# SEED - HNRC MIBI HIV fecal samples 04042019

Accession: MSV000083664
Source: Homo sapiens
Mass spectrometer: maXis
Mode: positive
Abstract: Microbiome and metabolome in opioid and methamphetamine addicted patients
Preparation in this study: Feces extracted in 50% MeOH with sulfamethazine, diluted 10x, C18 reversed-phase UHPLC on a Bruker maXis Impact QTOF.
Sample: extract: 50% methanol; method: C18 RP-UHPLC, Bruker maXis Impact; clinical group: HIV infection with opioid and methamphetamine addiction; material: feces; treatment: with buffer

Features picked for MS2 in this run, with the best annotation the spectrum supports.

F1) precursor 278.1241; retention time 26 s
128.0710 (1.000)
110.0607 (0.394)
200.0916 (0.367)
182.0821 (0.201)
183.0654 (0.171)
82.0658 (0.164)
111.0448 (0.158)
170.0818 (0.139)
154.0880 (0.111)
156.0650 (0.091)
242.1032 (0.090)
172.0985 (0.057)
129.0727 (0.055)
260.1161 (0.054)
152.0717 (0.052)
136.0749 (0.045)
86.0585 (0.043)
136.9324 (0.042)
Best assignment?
Ion C11H20NO7+, likely [M+H]+ of C11H19NO7; structure open. Estimated probability 0.97.
Fragment ions: m/z 242.1032 C11H16NO5+ | m/z 200.0916 C9H14NO4+ | m/z 183.0654 C9H11O4+ | m/z 182.0821 C9H12NO3+ | m/z 170.0818 C8H12NO3+ | m/z 152.0717 C8H10NO2+ | m/z 128.0710 C6H10NO2+ | m/z 111.0448 C6H7O2+ | m/z 110.0607 C6H8NO+ | m/z 82.0658 C5H8N+

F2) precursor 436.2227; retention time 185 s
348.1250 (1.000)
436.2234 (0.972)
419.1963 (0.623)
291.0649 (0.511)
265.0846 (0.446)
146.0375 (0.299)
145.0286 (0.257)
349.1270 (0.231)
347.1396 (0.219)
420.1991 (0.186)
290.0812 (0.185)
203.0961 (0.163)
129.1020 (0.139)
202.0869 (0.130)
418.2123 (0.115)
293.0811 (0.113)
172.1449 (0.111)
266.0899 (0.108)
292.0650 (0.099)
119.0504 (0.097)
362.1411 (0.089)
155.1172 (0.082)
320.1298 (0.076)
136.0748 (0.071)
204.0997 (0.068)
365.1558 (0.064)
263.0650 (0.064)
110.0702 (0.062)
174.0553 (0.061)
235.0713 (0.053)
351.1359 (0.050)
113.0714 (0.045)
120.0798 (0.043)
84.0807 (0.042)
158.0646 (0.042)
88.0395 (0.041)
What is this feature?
Ion C25H30N3O4+, likely [M+H]+ of C25H29N3O4; structure open. Estimated probability 0.97.
Structure candidates for C25H29N3O4 [M+H]+, most likely first: Cadabicine, O=C1C=Cc2ccc(O)c(c2)Oc2ccc(cc2)C=CC(=O)NCCCNCCCCN1: 28% | O=C1C=Cc2ccc(cc2)Oc2cc(ccc2O)C=CC(=O)NCCCNCCCCN1 (in silico): 8% | not listed: 64%
Fragment ions: m/z 436.2234 C25H30N3O4+ precursor | m/z 419.1963 C25H27N2O4+ | m/z 418.2123 C25H28N3O3+ | m/z 362.1411 C22H20NO4+ | m/z 351.1359 C20H19N2O4+ | m/z 348.1250 C21H18NO4+ | m/z 347.1396 C21H19N2O3+ | m/z 320.1298 C20H18NO3+ | m/z 293.0811 C18H13O4+ | m/z 290.0812 C18H12NO3+ | m/z 265.0846 C15H11N3O2+• | m/z 235.0713 C11H11N2O4+ | m/z 202.0869 C12H12NO2+ | m/z 174.0553 C10H8NO2+ | m/z 172.1449 C8H18N3O+ | m/z 146.0375 C9H6O2+• | m/z 145.0286 C9H5O2+ | m/z 129.1020 C6H13N2O+ | m/z 119.0504 C8H7O+ | m/z 113.0714 C5H9N2O+ | m/z 88.0395 C3H6NO2+ | m/z 84.0807 C5H10N+

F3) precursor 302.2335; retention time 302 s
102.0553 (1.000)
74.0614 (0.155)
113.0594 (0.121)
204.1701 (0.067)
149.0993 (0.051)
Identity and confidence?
Ion formula C16H32NO4+; adduct and structure open. Likely class: Carboxylic acids and derivatives. Estimated probability 0.97.
Fragment ions: m/z 113.0594 C6H9O2+ | m/z 102.0553 C4H8NO2+

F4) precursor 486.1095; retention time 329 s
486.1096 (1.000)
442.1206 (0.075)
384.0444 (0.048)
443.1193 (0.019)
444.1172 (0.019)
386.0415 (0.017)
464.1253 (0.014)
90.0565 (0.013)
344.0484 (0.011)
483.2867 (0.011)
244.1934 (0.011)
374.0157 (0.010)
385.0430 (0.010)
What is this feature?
Ion C23H23ClFNNaO6+, likely [M+Na]+ of C23H23ClFNO6; structure open. Likely class: Quinolines and derivatives. This ion alone may not settle the call. Estimated probability 0.91.
Fragment ions: m/z 486.1096 C23H23ClFNNaO6+ precursor | m/z 442.1206 C22H23ClFNNaO4+ | m/z 386.0415 C17H14ClNNaO6+ | m/z 384.0444 C20H12ClFNO4+

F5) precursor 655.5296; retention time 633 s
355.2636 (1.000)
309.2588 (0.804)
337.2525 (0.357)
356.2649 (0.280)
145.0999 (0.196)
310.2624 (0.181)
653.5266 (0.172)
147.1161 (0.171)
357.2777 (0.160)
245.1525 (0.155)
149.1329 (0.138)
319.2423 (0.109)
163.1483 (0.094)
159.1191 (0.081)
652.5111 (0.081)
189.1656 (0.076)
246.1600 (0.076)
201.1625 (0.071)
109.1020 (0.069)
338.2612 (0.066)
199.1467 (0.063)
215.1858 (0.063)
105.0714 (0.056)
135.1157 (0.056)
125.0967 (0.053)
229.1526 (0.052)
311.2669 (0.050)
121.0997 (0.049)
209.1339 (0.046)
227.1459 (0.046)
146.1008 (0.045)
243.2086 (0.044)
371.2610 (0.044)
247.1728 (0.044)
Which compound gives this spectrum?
Ion C42H71O5+, likely [M+H]+ of C42H70O5; structure open. Likely class: Steroids and steroid derivatives. Estimated probability 0.95.
Structure candidates for C42H70O5 [M+H]+, most likely first: 12-keto lithocholic acid-oleic acid, CCCCCCCCC=CCCCCCCCC(=O)OC1CCC2(C)C(CCC3C2CC(=O)C2(C)C(C(C)CCC(=O)O)CCC32)C1 (in silico): 19% | not listed: 81%
Fragment ions: m/z 371.2610 C24H35O3+ | m/z 355.2636 C24H35O2+ | m/z 337.2525 C24H33O+ | m/z 319.2423 C24H31+ | m/z 309.2588 C23H33+ | m/z 209.1339 C16H17+ | m/z 163.1483 C12H19+ | m/z 149.1329 C11H17+ | m/z 125.0967 C8H13O+ | m/z 109.1020 C8H13+
